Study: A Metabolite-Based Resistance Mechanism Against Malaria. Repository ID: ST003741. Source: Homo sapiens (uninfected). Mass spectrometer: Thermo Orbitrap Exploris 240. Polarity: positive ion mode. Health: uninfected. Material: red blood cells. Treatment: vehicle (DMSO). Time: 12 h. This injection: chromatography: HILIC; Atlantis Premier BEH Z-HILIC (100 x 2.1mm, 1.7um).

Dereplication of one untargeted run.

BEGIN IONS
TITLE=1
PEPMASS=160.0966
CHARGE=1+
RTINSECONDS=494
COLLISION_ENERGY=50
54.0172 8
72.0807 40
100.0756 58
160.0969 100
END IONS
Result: Composition C7H14NO3+; not identified further.
Annotated peaks: 160.0969 C7H14NO3+ (precursor) | 100.0756 C5H10NO+ loss of C2H4O2 | 72.0807 C4H10N+ loss of C3H4O3

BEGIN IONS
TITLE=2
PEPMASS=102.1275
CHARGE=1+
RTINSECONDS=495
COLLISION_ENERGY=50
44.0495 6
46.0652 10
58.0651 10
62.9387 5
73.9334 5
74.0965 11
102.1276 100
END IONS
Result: Composition C6H16N+; not identified further. Class: Organonitrogen compounds.
Annotated peaks: 102.1276 C6H16N+ (precursor) | 74.0965 C4H12N+ loss of C2H4 | 58.0651 C3H8N+ loss of C3H8 | 46.0652 C2H8N+ loss of C4H8 | 44.0495 C2H6N+ loss of C4H10

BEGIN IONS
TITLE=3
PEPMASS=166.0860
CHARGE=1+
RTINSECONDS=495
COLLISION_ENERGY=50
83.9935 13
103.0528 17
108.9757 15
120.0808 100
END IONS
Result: C9H12NO2+; most likely C9H11NO2 as [M+H]+. No structure assigned.
Annotated peaks: 120.0808 C8H10N+ loss of CH2O2
Possible structures for C9H11NO2 [M+H]+ (probability): Phenylalanine, NC(Cc1ccccc1)C(=O)O, p=37% | not listed, p=63%

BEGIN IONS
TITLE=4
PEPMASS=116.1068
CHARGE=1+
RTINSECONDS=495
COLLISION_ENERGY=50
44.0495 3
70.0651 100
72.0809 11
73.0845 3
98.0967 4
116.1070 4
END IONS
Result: Composition C6H14NO+; not identified further.
Annotated peaks: 116.1070 C6H14NO+ (precursor) | 72.0809 C4H10N+ loss of C2H4O | 70.0651 C4H8N+ loss of C2H6O

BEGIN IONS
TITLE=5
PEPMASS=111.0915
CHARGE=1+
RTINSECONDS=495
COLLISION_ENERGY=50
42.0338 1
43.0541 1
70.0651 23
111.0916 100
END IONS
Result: Composition C6H11N2+; not identified further.
Annotated peaks: 111.0916 C6H11N2+ (precursor) | 70.0651 C4H8N+ loss of C2H3N | 43.0541 C3H7+ loss of C3H4N2

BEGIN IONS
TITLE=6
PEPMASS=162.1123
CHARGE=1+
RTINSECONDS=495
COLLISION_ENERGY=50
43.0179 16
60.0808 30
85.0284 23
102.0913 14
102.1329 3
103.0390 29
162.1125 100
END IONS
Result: Composition C7H16NO3+; not identified further. Class: Organonitrogen compounds.
Annotated peaks: 162.1125 C7H16NO3+ (precursor) | 103.0390 C4H7O3+ loss of C3H9N | 102.0913 C5H12NO+ loss of C2H4O2 | 85.0284 C4H5O2+ loss of C3H11NO | 60.0808 C3H10N+ loss of C4H6O3 | 43.0179 C2H3O+ loss of C5H13NO2

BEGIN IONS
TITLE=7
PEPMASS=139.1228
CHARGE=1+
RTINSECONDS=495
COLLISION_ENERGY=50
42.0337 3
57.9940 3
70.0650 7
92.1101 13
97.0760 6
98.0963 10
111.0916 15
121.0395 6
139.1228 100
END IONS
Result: Composition C8H15N2+; not identified further.
Annotated peaks: 139.1228 C8H15N2+ (precursor) | 111.0916 C6H11N2+ loss of C2H4 | 98.0963 C6H12N+ loss of C2H3N | 97.0760 C5H9N2+ loss of C3H6 | 70.0650 C4H8N+ loss of C4H7N | 42.0337 C2H4N+ loss of C6H11N

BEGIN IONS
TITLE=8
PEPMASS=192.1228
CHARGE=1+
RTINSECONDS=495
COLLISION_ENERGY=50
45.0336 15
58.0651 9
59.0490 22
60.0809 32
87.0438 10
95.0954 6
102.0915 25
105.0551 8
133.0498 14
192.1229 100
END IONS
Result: Composition C8H18NO4+; not identified further.
Annotated peaks: 192.1229 C8H18NO4+ (precursor) | 133.0498 C5H9O4+ loss of C3H9N | 105.0551 C4H9O3+ loss of C4H9NO | 102.0915 C5H12NO+ loss of C3H6O3 | 87.0438 C4H7O2+ loss of C4H11NO2 | 60.0809 C3H10N+ loss of C5H8O4 | 59.0490 C3H7O+ loss of C5H11NO3 | 58.0651 C3H8N+ loss of C5H10O4 | 45.0336 C2H5O+ loss of C6H13NO3

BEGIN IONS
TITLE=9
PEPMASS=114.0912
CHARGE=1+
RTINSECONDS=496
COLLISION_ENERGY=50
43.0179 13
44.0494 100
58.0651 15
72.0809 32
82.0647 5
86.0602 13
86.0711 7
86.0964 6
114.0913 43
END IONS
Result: Composition C6H12NO+; not identified further.
Annotated peaks: 114.0913 C6H12NO+ (precursor) | 86.0964 C5H12N+ loss of CO | 86.0602 C4H8NO+ loss of C2H4 | 82.0647 C5H8N+ loss of CH4O | 72.0809 C4H10N+ loss of C2H2O | 58.0651 C3H8N+ loss of C3H4O | 44.0494 C2H6N+ loss of C4H6O | 43.0179 C2H3O+ loss of C4H9N

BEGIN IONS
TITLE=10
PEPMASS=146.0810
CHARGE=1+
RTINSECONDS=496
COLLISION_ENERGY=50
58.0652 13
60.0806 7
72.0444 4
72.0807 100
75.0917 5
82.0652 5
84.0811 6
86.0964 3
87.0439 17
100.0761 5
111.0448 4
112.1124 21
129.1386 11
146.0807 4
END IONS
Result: C6H12NO3+; most likely C6H11NO3 as [M+H]+. No structure assigned. Class: Carboxylic acids and derivatives.
Annotated peaks: 146.0807 C6H12NO3+ (precursor) | 111.0448 C6H7O2+ loss of H2O + NH3 | 100.0761 C5H10NO+ loss of CH2O2 | 87.0439 C4H7O2+ loss of C2H5NO | 84.0811 C5H10N+ loss of CH2O3 | 82.0652 C5H8N+ loss of CH2O2 + H2O | 72.0807 C4H10N+ loss of C2H2O3 | 72.0444 C3H6NO+ loss of C3H6O2 | 60.0806 C3H10N+ loss of C3H2O3 | 58.0652 C3H8N+ loss of C3H4O3

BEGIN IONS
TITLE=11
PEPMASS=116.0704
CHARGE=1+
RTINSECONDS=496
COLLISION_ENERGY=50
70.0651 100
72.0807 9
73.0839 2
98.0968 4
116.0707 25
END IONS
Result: Proline, O=C(O)C1CCCN1; C5H9NO2, [M+H]+. No standard was run. Class: Carboxylic acids and derivatives.
Annotated peaks: 116.0707 C5H10NO2+ (precursor) | 72.0807 C4H10N+ loss of CO2 | 70.0651 C4H8N+ pyrrolinium (proline/pyrrolidine immonium)
Possible structures for C5H9NO2 [M+H]+ (probability): Proline, O=C(O)C1CCCN1, p=96% | not listed, p=4%

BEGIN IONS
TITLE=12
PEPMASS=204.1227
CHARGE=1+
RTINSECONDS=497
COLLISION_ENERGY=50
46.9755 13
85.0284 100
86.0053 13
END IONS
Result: Composition C9H18NO4+; not identified further.
Annotated peaks: 85.0284 C4H5O2+ loss of C5H13NO2

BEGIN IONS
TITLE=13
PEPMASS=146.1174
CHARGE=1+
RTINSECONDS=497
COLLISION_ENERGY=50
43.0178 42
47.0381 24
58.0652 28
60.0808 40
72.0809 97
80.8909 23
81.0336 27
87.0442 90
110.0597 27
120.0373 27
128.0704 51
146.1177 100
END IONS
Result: Composition C7H16NO2+; not identified further.
Annotated peaks: 146.1177 C7H16NO2+ (precursor) | 87.0442 C4H7O2+ loss of C3H9N | 72.0809 C4H10N+ loss of C3H6O2 | 60.0808 C3H10N+ loss of C4H6O2 | 58.0652 C3H8N+ loss of C4H8O2 | 43.0178 C2H3O+ loss of C5H13NO

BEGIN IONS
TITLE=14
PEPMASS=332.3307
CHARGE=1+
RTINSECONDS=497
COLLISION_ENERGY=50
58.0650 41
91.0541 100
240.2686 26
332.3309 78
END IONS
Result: Composition C23H42N+; not identified further. Class: Benzene and substituted derivatives.
Annotated peaks: 332.3309 C23H42N+ (precursor) | 240.2686 C16H34N+ loss of C7H8 | 91.0541 C7H7+ | 58.0650 C3H8N+

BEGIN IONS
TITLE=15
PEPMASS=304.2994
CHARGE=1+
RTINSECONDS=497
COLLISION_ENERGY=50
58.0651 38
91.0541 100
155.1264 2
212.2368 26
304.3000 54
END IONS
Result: Composition C21H38N+; not identified further. Class: Benzene and substituted derivatives.
Annotated peaks: 304.3000 C21H38N+ (precursor) | 212.2368 C14H30N+ loss of C7H8 | 91.0541 C7H7+ | 58.0651 C3H8N+

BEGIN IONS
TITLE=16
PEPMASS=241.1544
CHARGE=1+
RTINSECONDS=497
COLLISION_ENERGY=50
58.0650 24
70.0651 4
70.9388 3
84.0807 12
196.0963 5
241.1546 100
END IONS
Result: Composition C12H21N2O3+; not identified further.
Annotated peaks: 241.1546 C12H21N2O3+ (precursor) | 196.0963 C10H14NO3+ loss of C2H7N | 84.0807 C5H10N+ loss of C7H11NO3 | 70.0651 C4H8N+ loss of C8H13NO3 | 58.0650 C3H8N+ loss of C9H13NO3
Possible structures (probability): N,N-dimethyl-prolyl-proline, C[N+]1(C)CCCC1C(=O)N1CCCC1C(=O)O as [M]+, p=30% | CN(C)CC1(C(=O)N2CCCC2C(=O)O)CC1 as [M+H]+ (in silico), p=3% | CN(C)CCC=CC(=O)N1CCCC1C(=O)O as [M+H]+ (in silico), p=3% | not listed, p=64%

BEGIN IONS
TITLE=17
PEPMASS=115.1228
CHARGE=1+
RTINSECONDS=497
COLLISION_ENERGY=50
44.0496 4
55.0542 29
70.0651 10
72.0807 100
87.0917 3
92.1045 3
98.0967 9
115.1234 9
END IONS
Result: C6H15N2+; most likely C6H14N2 as [M+H]+. No structure assigned.
Annotated peaks: 115.1234 C6H15N2+ (precursor) | 98.0967 C6H12N+ loss of NH3 | 72.0807 C4H10N+ loss of C2H5N | 70.0651 C4H8N+ loss of C2H7N | 55.0542 C4H7+ loss of C2H8N2
Possible structures for C6H14N2 [M+H]+ (probability): 2,4,5-trimethylimidazolidine, CC1NC(C)C(C)N1, p=5% | 2-methyl-1,3-diazepane, CC1NCCCCN1, p=4% | N'-ethenylbutane-1,4-diamine, C=CNCCCCN, p=4% | 2-(aziridin-1-yl)-2-methylpropan-1-amine, CC(C)(CN)N1CC1, p=3% | not listed, p=84%

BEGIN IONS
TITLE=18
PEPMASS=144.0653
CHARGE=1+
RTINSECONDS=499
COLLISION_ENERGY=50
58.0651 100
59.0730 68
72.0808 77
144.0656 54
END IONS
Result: Composition C6H10NO3+; not identified further.
Annotated peaks: 144.0656 C6H10NO3+ (precursor) | 72.0808 C4H10N+ loss of C2O3 | 58.0651 C3H8N+ loss of C3H2O3

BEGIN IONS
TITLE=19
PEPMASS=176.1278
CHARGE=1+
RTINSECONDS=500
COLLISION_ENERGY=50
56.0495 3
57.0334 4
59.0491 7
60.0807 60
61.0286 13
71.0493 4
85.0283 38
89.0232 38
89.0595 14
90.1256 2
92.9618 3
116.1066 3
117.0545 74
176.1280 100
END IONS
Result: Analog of Carnitine (C[N+](C)(C)CC(O)CC(=O)[O-]); mass difference +14.0157, +CH2. (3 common, 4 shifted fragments) That gives C8H17NO3 ([M+H]+). The link is tentative.
Annotated peaks: 176.1280 C8H18NO3+ (precursor) | 117.0545 C5H9O3+ loss of C3H9N | 116.1066 C6H14NO+ loss of C2H4O2 | 85.0283 C4H5O2+ loss of C4H13NO | 71.0493 C4H7O+ loss of C4H11NO2 | 61.0286 C2H5O2+ loss of C6H13NO | 60.0807 C3H10N+ loss of C5H8O3 | 57.0334 C3H5O+ loss of C5H13NO2

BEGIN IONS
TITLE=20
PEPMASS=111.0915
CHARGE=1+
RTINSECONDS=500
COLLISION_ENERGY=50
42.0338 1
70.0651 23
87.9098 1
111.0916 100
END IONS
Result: Composition C6H11N2+; not identified further.
Annotated peaks: 111.0916 C6H11N2+ (precursor) | 70.0651 C4H8N+ loss of C2H3N | 42.0338 C2H4N+ loss of C4H7N

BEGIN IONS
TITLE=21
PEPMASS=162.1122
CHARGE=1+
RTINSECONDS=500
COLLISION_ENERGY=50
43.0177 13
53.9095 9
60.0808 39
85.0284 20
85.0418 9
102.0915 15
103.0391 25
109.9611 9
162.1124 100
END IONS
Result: Composition C7H16NO3+; not identified further. Class: Organonitrogen compounds.
Annotated peaks: 162.1124 C7H16NO3+ (precursor) | 103.0391 C4H7O3+ loss of C3H9N | 102.0915 C5H12NO+ loss of C2H4O2 | 85.0284 C4H5O2+ loss of C3H11NO | 60.0808 C3H10N+ loss of C4H6O3 | 43.0177 C2H3O+ loss of C5H13NO2

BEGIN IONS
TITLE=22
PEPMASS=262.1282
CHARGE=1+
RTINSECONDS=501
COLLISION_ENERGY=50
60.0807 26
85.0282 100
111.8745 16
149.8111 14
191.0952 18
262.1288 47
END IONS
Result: acylcarnitine; CAR 4:1;O2; C11H19NO6; [M+H]+.
Annotated peaks: 262.1288 C11H20NO6+ (precursor) | 85.0282 C4H5O2+ loss of C7H15NO4 | 60.0807 C3H10N+

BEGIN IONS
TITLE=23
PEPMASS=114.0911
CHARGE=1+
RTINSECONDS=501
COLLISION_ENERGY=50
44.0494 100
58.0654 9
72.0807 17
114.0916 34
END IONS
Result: Composition C6H12NO+; not identified further.
Annotated peaks: 114.0916 C6H12NO+ (precursor) | 72.0807 C4H10N+ loss of C2H2O | 58.0654 C3H8N+ loss of C3H4O | 44.0494 C2H6N+ loss of C4H6O

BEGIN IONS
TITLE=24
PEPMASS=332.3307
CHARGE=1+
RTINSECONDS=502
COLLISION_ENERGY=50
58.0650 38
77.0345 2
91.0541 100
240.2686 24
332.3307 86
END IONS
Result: Composition C23H42N+; not identified further. Class: Benzene and substituted derivatives.
Annotated peaks: 332.3307 C23H42N+ (precursor) | 240.2686 C16H34N+ loss of C7H8 | 91.0541 C7H7+ | 58.0650 C3H8N+

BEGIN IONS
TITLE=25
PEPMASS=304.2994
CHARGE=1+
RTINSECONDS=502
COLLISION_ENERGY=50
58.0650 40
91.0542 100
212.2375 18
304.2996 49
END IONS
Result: [M]+ of C21H38N: Benzododecinium, CCCCCCCCCCCC[N+](C)(C)Cc1ccccc1, or an isomer much like it. Class: Benzene and substituted derivatives.
Annotated peaks: 304.2996 C21H38N+ (precursor) | 212.2375 C14H30N+ loss of C7H8 | 91.0542 C7H7+ | 58.0650 C3H8N+
Possible structures for C21H38N [M]+ (probability): Benzododecinium, CCCCCCCCCCCC[N+](C)(C)Cc1ccccc1, p=97% | not listed, p=3%
